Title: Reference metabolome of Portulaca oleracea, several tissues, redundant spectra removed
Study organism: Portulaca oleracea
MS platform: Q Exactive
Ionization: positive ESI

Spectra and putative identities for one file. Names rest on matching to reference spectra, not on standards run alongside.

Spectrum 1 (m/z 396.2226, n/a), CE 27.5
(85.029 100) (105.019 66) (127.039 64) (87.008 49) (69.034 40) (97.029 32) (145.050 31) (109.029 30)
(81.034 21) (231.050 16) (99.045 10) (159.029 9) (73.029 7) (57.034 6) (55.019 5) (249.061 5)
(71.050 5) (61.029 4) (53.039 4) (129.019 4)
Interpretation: C17H34NO9+; most likely C17H30O9 as [M+NH4]+. No structure assigned. Likely class: Fatty Acyls.
Chance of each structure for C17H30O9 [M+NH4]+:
  CCCCCCCCOC1OC(COC(=O)CC(=O)O)C(O)C(O)C1O (in silico): 17%
  other: 83%
Peak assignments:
  159.029: C6H7O5+
  145.050: C6H9O4+
  127.039: C6H7O3+
  109.029: C6H5O2+
  105.019: C3H5O4+
  99.045: C5H7O2+
  97.029: C5H5O2+
  87.008: C3H3O3+
  85.029: C4H5O2+
  81.034: C5H5O+
  73.029: C3H5O2+
  71.050: C4H7O+
  69.034: C4H5O+
  61.029: C2H5O2+
  57.034: C3H5O+
  55.019: C3H3O+
  53.039: C4H5+

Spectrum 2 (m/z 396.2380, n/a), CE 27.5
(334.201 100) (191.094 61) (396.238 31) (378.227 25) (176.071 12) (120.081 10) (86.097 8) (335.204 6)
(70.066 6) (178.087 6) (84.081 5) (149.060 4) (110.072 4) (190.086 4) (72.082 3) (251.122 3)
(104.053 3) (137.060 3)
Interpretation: Tentative composition C21H34NO6+.
Peak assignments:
  396.238: C21H34NO6+ precursor
  378.227: C21H32NO5+ loss of H2O
  334.201: C19H28NO4+ loss of C2H6O2
  191.094: C11H13NO2+•
  178.087: C10H12NO2+
  176.071: C10H10NO2+
  149.060: C9H9O2+
  120.081: C8H10N+
  86.097: C5H12N+
  84.081: C5H10N+
  70.066: C4H8N+

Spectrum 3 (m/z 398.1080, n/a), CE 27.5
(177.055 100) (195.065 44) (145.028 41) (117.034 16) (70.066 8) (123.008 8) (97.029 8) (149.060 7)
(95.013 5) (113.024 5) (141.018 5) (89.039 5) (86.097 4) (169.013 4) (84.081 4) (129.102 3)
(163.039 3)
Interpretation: Precursor ion composition C17H20NO10+; no structure assigned.
Peak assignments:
  195.065: C10H11O4+
  177.055: C10H9O3+
  169.013: C7H5O5+
  149.060: C9H9O2+
  145.028: C9H5O2+
  141.018: C6H5O4+
  117.034: C8H5O+
  113.024: C5H5O3+
  97.029: C5H5O2+
  95.013: C5H3O2+
  89.039: C7H5+

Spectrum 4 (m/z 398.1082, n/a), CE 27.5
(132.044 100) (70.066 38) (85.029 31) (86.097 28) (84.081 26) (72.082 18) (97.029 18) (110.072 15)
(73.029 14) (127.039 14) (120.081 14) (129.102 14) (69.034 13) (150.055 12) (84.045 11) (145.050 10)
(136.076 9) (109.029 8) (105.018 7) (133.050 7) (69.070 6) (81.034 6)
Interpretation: C17H20NO10+; most likely C17H19NO10 as [M+H]+. No structure assigned.
Chance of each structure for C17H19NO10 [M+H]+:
  N#CC(OC1OC(COC(=O)CC(=O)O)C(O)C(O)C1O)c1ccc(O)cc1 (in silico): 6%
  O=C(O)CC(=O)OCC1OC(Oc2cc3cc[nH]c3cc2O)C(O)C(O)C1O: 5%
  other: 89%
Peak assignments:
  150.055: C8H8NO2+
  145.050: C6H9O4+
  136.076: C8H10NO+
  132.044: C8H6NO+
  127.039: C6H7O3+
  120.081: C8H10N+
  109.029: C6H5O2+
  105.018: C3H5O4+
  97.029: C5H5O2+
  86.097: C5H12N+
  85.029: C4H5O2+
  84.081: C5H10N+
  84.045: C4H6NO+
  81.034: C5H5O+
  73.029: C3H5O2+
  72.082: C4H10N+
  70.066: C4H8N+
  69.070: C5H9+
  69.034: C4H5O+

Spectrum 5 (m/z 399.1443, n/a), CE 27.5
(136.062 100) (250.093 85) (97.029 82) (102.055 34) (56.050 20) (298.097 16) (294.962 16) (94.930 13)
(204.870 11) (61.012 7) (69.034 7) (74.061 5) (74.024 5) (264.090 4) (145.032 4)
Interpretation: [M]+, C15H23N6O5S, C[S+](CCC(N)C(=O)O)CC1OC(n2cnc3c(N)ncnc32)C(O)C1O, S-adenosyl-L-methionine [level 2]. (5-deoxyribonucleosides).
Peak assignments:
  298.097: C11H16N5O3S+ loss of C4H7NO2
  264.090: C10H18NO5S+ loss of C5H5N5
  250.093: C10H12N5O3+ loss of C5H11NO2S
  145.032: C6H9O2S+
  136.062: C5H6N5+ protonated adenine
  102.055: C4H8NO2+
  97.029: C5H5O2+
  74.061: C3H8NO+
  74.024: C2H4NO2+
  69.034: C4H5O+
  61.012: C2H5S+
  56.050: C3H6N+

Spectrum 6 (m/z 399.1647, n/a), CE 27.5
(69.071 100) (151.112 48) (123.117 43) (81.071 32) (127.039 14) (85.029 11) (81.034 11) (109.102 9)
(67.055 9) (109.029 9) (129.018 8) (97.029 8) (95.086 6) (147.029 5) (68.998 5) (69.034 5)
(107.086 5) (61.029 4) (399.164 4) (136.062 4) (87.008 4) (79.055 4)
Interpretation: The ion is C19H27O9+.
Peak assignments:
  399.164: C19H27O9+ precursor
  151.112: C10H15O+
  147.029: C5H7O5+
  129.018: C5H5O4+
  127.039: C6H7O3+
  123.117: C9H15+
  109.102: C8H13+
  109.029: C6H5O2+
  107.086: C8H11+
  97.029: C5H5O2+
  95.086: C7H11+
  87.008: C3H3O3+
  85.029: C4H5O2+
  81.071: C6H9+
  81.034: C5H5O+
  69.071: C5H9+
  69.034: C4H5O+
  68.998: C3HO2+
  67.055: C5H7+
  61.029: C2H5O2+

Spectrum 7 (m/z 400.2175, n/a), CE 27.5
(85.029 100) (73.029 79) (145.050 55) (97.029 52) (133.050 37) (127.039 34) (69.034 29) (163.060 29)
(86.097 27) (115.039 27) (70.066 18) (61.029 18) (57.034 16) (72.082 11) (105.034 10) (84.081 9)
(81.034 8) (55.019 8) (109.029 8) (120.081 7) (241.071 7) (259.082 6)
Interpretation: The ion is C16H34NO10+. Likely class: Fatty Acyls.
Peak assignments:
  163.060: C6H11O5+
  145.050: C6H9O4+
  133.050: C5H9O4+
  127.039: C6H7O3+
  115.039: C5H7O3+
  109.029: C6H5O2+
  105.034: C7H5O+
  97.029: C5H5O2+
  85.029: C4H5O2+
  81.034: C5H5O+
  73.029: C3H5O2+
  69.034: C4H5O+
  61.029: C2H5O2+
  57.034: C3H5O+
  55.019: C3H3O+

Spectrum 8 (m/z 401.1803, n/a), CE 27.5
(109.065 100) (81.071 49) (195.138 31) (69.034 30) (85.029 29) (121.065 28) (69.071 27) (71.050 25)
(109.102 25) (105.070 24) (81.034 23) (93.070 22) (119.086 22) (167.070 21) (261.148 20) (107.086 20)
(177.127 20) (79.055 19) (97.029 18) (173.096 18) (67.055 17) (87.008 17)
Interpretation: C19H29O9+; most likely C19H28O9 as [M+H]+. No structure assigned.
Peak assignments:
  261.148: C16H21O3+ loss of C3H8O6
  195.138: C12H19O2+
  177.127: C12H17O+
  173.096: C12H13O+
  167.070: C9H11O3+
  121.065: C8H9O+
  119.086: C9H11+
  109.102: C8H13+
  109.065: C7H9O+
  107.086: C8H11+
  105.070: C8H9+
  97.029: C5H5O2+
  93.070: C7H9+
  87.008: C3H3O3+
  85.029: C4H5O2+
  81.071: C6H9+
  81.034: C5H5O+
  79.055: C6H7+
  71.050: C4H7O+
  69.071: C5H9+
  69.034: C4H5O+
  67.055: C5H7+

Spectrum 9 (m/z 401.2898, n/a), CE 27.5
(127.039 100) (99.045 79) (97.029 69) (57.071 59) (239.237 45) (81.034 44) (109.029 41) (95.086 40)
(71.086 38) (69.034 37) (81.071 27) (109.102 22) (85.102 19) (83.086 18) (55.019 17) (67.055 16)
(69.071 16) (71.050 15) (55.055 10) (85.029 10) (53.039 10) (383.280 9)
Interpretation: The ion is C22H41O6+.
Peak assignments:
  383.280: C22H39O5+ loss of H2O
  239.237: C16H31O+ loss of C6H10O5
  127.039: C6H7O3+
  109.102: C8H13+
  109.029: C6H5O2+
  99.045: C5H7O2+
  97.029: C5H5O2+
  95.086: C7H11+
  85.102: C6H13+
  85.029: C4H5O2+
  83.086: C6H11+
  81.071: C6H9+
  81.034: C5H5O+
  71.086: C5H11+
  71.050: C4H7O+
  69.071: C5H9+
  69.034: C4H5O+
  67.055: C5H7+
  57.071: C4H9+
  55.055: C4H7+
  55.019: C3H3O+
  53.039: C4H5+

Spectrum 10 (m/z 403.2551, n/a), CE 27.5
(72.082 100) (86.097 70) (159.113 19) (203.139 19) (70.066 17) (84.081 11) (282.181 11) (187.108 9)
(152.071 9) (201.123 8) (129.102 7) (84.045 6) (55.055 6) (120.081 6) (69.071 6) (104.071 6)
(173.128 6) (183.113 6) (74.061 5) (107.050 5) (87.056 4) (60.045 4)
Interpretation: C18H35N4O6+; most likely C18H34N4O6 as [M+H]+. No structure assigned. Likely class: Polypeptides.
Peak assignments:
  282.181: C14H24N3O3+ loss of C4H11NO3
  203.139: C9H19N2O3+
  201.123: C9H17N2O3+
  187.108: C8H15N2O3+
  183.113: C9H15N2O2+
  173.128: C8H17N2O2+
  159.113: C7H15N2O2+
  152.071: C8H10NO2+
  129.102: C6H13N2O+
  120.081: C8H10N+
  107.050: C7H7O+
  104.071: C4H10NO2+
  86.097: C5H12N+
  84.081: C5H10N+
  84.045: C4H6NO+
  74.061: C3H8NO+
  72.082: C4H10N+
  70.066: C4H8N+
  69.071: C5H9+
  55.055: C4H7+

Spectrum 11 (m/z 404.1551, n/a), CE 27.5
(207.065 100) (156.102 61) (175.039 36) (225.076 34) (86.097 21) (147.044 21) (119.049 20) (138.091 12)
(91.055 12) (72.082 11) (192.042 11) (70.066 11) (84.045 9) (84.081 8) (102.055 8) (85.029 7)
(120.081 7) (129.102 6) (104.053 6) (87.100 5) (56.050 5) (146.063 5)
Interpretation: The ion is C17H26NO10+.
Peak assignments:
  225.076: C11H13O5+ loss of C6H13NO5
  207.065: C11H11O4+ loss of C6H15NO6
  192.042: C10H8O4+•
  175.039: C10H7O3+
  156.102: C8H14NO2+
  147.044: C9H7O2+
  119.049: C8H7O+
  91.055: C7H7+
  85.029: C4H5O2+

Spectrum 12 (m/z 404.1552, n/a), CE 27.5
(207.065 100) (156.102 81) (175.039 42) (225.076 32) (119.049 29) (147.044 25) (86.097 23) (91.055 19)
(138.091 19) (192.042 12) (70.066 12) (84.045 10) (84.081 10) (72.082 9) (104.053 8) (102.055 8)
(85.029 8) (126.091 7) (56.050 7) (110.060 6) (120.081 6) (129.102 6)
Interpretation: The ion is C17H26NO10+.
Peak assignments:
  225.076: C11H13O5+ loss of C6H13NO5
  207.065: C11H11O4+ loss of C6H15NO6
  192.042: C10H8O4+•
  175.039: C10H7O3+
  156.102: C8H14NO2+
  147.044: C9H7O2+
  119.049: C8H7O+
  91.055: C7H7+
  85.029: C4H5O2+

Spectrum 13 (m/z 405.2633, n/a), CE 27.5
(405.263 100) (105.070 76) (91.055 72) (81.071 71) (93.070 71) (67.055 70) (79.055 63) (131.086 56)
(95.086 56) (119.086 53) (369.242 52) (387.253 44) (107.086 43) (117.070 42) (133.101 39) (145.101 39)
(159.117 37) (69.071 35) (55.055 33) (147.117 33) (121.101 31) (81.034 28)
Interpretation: The ion is C24H37O5+.
Peak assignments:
  405.263: C24H37O5+ precursor
  387.253: C24H35O4+ loss of H2O
  369.242: C24H33O3+ loss of 2 H2O
  159.117: C12H15+
  147.117: C11H15+
  145.101: C11H13+
  133.101: C10H13+
  131.086: C10H11+
  121.101: C9H13+
  119.086: C9H11+
  117.070: C9H9+
  107.086: C8H11+
  105.070: C8H9+
  95.086: C7H11+
  93.070: C7H9+
  91.055: C7H7+
  81.071: C6H9+
  81.034: C5H5O+
  79.055: C6H7+
  69.071: C5H9+
  67.055: C5H7+
  55.055: C4H7+

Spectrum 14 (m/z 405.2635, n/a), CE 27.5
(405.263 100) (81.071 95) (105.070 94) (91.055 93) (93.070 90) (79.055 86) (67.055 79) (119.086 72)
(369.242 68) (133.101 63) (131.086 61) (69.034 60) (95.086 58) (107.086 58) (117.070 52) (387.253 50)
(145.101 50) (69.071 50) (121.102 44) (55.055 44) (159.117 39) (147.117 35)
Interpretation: The ion is C24H37O5+.
Peak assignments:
  405.263: C24H37O5+ precursor
  387.253: C24H35O4+ loss of H2O
  369.242: C24H33O3+ loss of 2 H2O
  159.117: C12H15+
  147.117: C11H15+
  145.101: C11H13+
  133.101: C10H13+
  131.086: C10H11+
  121.102: C9H13+
  119.086: C9H11+
  117.070: C9H9+
  107.086: C8H11+
  105.070: C8H9+
  95.086: C7H11+
  93.070: C7H9+
  91.055: C7H7+
  81.071: C6H9+
  79.055: C6H7+
  69.071: C5H9+
  69.034: C4H5O+
  67.055: C5H7+
  55.055: C4H7+

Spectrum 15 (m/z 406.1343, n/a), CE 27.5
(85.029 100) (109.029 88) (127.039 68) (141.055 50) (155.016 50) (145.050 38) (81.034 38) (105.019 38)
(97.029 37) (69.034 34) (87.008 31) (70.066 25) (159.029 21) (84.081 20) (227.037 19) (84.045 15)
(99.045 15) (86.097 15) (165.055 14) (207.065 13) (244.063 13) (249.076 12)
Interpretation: The ion is C16H24NO11+. Likely class: Organooxygen compounds.
Peak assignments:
  249.076: C13H13O5+ loss of C3H11NO6
  207.065: C11H11O4+ loss of C5H13NO7
  165.055: C9H9O3+
  159.029: C6H7O5+
  145.050: C6H9O4+
  141.055: C7H9O3+
  127.039: C6H7O3+
  109.029: C6H5O2+
  105.019: C3H5O4+
  99.045: C5H7O2+
  97.029: C5H5O2+
  87.008: C3H3O3+
  85.029: C4H5O2+
  81.034: C5H5O+
  69.034: C4H5O+

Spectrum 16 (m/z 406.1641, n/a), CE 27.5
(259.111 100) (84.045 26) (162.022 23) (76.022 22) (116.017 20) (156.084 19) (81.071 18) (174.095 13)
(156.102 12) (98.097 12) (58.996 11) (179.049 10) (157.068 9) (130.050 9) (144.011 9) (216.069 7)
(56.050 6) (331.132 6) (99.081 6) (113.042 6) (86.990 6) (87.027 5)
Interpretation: C16H28N3O7S+; most likely C16H27N3O7S as [M+H]+. No structure assigned. Likely class: Carboxylic acids and derivatives.
Chance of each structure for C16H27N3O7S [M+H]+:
  CCCC(CC=O)SCC(NC(=O)CCC(N)C(=O)O)C(=O)NCC(=O)O: 30%
  other: 70%
Peak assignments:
  331.132: C14H23N2O5S+ loss of C2H5NO2
  259.111: C11H19N2O3S+ loss of C5H9NO4
  216.069: C9H14NO3S+ loss of C7H14N2O4
  174.095: C8H16NOS+
  162.022: C5H8NO3S+
  157.068: C8H13OS+
  156.102: C8H14NO2+
  156.084: C8H14NS+
  144.011: C5H6NO2S+
  130.050: C5H8NO3+
  116.017: C4H6NOS+
  113.042: C6H9S+
  99.081: C6H11O+
  98.097: C6H12N+
  87.027: C4H7S+
  86.990: C3H3OS+
  84.045: C4H6NO+
  81.071: C6H9+
  76.022: C2H6NS+
  58.996: C2H3S+
  56.050: C3H6N+

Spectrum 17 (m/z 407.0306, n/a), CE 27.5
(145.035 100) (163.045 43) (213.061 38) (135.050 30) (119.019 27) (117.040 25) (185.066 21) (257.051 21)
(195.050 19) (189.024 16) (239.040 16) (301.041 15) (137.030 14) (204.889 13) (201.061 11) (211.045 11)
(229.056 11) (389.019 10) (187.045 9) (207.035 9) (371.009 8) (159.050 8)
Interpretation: Ion C18H10F3N2O4S+; neutral C18H9F3N2O4S, RDBE 14; structure open.
Peak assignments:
  137.030: C7H7NS+•

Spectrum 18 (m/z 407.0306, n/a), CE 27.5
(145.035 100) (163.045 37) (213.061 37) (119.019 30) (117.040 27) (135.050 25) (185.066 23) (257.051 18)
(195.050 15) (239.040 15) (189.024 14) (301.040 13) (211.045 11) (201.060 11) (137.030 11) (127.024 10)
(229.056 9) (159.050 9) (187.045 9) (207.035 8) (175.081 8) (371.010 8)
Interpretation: Ion C18H10F3N2O4S+; neutral C18H9F3N2O4S, RDBE 14; structure open.
Peak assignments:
  137.030: C7H7NS+•

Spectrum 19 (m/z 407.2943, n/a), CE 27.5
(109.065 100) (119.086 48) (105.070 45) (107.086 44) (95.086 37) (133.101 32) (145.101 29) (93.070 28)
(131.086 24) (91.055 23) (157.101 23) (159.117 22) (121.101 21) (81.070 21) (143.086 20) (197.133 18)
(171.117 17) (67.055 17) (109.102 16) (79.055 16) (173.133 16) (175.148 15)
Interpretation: Tentative composition C28H39O2+.
Peak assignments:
  197.133: C15H17+
  175.148: C13H19+
  173.133: C13H17+
  171.117: C13H15+
  159.117: C12H15+
  157.101: C12H13+
  145.101: C11H13+
  143.086: C11H11+
  133.101: C10H13+
  131.086: C10H11+
  121.101: C9H13+
  119.086: C9H11+
  109.102: C8H13+
  109.065: C7H9O+
  107.086: C8H11+
  105.070: C8H9+
  95.086: C7H11+
  93.070: C7H9+
  91.055: C7H7+
  81.070: C6H9+
  79.055: C6H7+
  67.055: C5H7+

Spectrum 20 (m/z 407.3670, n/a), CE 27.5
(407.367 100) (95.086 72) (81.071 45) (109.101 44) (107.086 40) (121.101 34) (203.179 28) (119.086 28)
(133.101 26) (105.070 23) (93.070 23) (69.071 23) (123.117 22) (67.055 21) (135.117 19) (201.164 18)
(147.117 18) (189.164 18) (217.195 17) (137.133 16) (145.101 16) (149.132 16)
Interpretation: The ion is C30H47+.
Peak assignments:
  407.367: C30H47+ precursor
  217.195: C16H25+ loss of C14H22
  203.179: C15H23+
  201.164: C15H21+
  189.164: C14H21+
  149.132: C11H17+
  147.117: C11H15+
  145.101: C11H13+
  137.133: C10H17+
  135.117: C10H15+
  133.101: C10H13+
  123.117: C9H15+
  121.101: C9H13+
  119.086: C9H11+
  109.101: C8H13+
  107.086: C8H11+
  105.070: C8H9+
  95.086: C7H11+
  93.070: C7H9+
  81.071: C6H9+
  69.071: C5H9+
  67.055: C5H7+

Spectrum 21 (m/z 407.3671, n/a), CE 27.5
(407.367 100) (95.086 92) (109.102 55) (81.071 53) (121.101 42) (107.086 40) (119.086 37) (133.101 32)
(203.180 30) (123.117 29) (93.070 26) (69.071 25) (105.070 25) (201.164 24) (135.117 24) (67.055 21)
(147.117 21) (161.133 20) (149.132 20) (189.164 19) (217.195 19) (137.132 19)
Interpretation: The ion is C30H47+.
Peak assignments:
  407.367: C30H47+ precursor
  217.195: C16H25+ loss of C14H22
  203.180: C15H23+
  201.164: C15H21+
  189.164: C14H21+
  161.133: C12H17+
  149.132: C11H17+
  147.117: C11H15+
  137.132: C10H17+
  135.117: C10H15+
  133.101: C10H13+
  123.117: C9H15+
  121.101: C9H13+
  119.086: C9H11+
  109.102: C8H13+
  107.086: C8H11+
  105.070: C8H9+
  95.086: C7H11+
  93.070: C7H9+
  81.071: C6H9+
  69.071: C5H9+
  67.055: C5H7+

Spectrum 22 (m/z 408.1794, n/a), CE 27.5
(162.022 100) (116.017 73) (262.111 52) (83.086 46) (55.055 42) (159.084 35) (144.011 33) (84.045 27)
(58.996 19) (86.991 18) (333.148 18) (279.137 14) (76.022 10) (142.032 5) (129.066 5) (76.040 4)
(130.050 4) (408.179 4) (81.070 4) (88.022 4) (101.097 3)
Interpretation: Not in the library, but it fragments like S-hexyl-glutathione (CCCCCCSCC(NC(=O)CCC(N)C(=O)O)C(=O)NCC(=O)O) offset by +15.9949 = +O. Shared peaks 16, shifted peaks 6. Formula C16H29N3O7S, [M+H]+. Treat the relationship as a lead only.
Peak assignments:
  408.179: C16H30N3O7S+ precursor
  333.148: C14H25N2O5S+ loss of C2H5NO2
  279.137: C11H23N2O4S+ loss of C5H7NO3
  262.111: C11H20NO4S+ loss of C5H10N2O3
  162.022: C5H8NO3S+
  159.084: C8H15OS+
  144.011: C5H6NO2S+
  130.050: C5H8NO3+
  129.066: C5H9N2O2+
  116.017: C4H6NOS+
  101.097: C6H13O+
  88.022: C3H6NS+
  86.991: C3H3OS+
  84.045: C4H6NO+
  83.086: C6H11+
  76.040: C2H6NO2+
  76.022: C2H6NS+
  58.996: C2H3S+
  55.055: C4H7+

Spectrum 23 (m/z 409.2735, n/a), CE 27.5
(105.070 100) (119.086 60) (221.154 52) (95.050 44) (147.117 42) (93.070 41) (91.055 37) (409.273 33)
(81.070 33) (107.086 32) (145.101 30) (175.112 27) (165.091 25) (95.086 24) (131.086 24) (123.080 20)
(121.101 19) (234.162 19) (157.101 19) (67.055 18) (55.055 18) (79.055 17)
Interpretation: The ion is C27H37O3+.
Peak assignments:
  409.273: C27H37O3+ precursor
  234.162: C15H22O2+•
  221.154: C14H21O2+ loss of C13H16O
  175.112: C12H15O+
  165.091: C10H13O2+
  157.101: C12H13+
  147.117: C11H15+
  145.101: C11H13+
  131.086: C10H11+
  123.080: C8H11O+
  121.101: C9H13+
  119.086: C9H11+
  107.086: C8H11+
  105.070: C8H9+
  95.086: C7H11+
  95.050: C6H7O+
  93.070: C7H9+
  91.055: C7H7+
  81.070: C6H9+
  79.055: C6H7+
  67.055: C5H7+
  55.055: C4H7+

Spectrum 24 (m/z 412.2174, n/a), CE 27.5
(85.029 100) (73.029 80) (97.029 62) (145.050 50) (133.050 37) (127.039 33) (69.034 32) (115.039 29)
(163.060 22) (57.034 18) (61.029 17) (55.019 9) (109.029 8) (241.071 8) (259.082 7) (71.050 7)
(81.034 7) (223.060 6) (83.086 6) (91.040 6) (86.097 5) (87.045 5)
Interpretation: The ion is C17H34NO10+. Likely class: Fatty Acyls.
Peak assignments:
  223.060: C11H11O5+ loss of C6H23NO5
  163.060: C6H11O5+
  145.050: C6H9O4+
  133.050: C5H9O4+
  127.039: C6H7O3+
  115.039: C5H7O3+
  109.029: C6H5O2+
  97.029: C5H5O2+
  91.040: C3H7O3+
  87.045: C4H7O2+
  85.029: C4H5O2+
  83.086: C6H11+
  81.034: C5H5O+
  73.029: C3H5O2+
  71.050: C4H7O+
  69.034: C4H5O+
  61.029: C2H5O2+
  57.034: C3H5O+
  55.019: C3H3O+

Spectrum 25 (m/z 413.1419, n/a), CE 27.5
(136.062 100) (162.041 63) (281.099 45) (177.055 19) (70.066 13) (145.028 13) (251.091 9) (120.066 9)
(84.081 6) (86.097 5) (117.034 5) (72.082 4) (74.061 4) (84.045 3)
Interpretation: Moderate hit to N6-Threonylcarbamoyladenosine, CC(O)C(NC(=O)Nc1ncnc2c1ncn2C1OC(CO)C(O)C1O)C(=O)O; C15H20N6O8 as [M+H]+. The formula is firmer than the structure. Belongs to Nucleosides, nucleotides, and analogues > Purine nucleosides.
Peak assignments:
  281.099: C10H13N6O4+ loss of C5H8O4
  162.041: C6H4N5O+
  136.062: C5H6N5+
  120.066: C4H10NO3+
  74.061: C3H8NO+
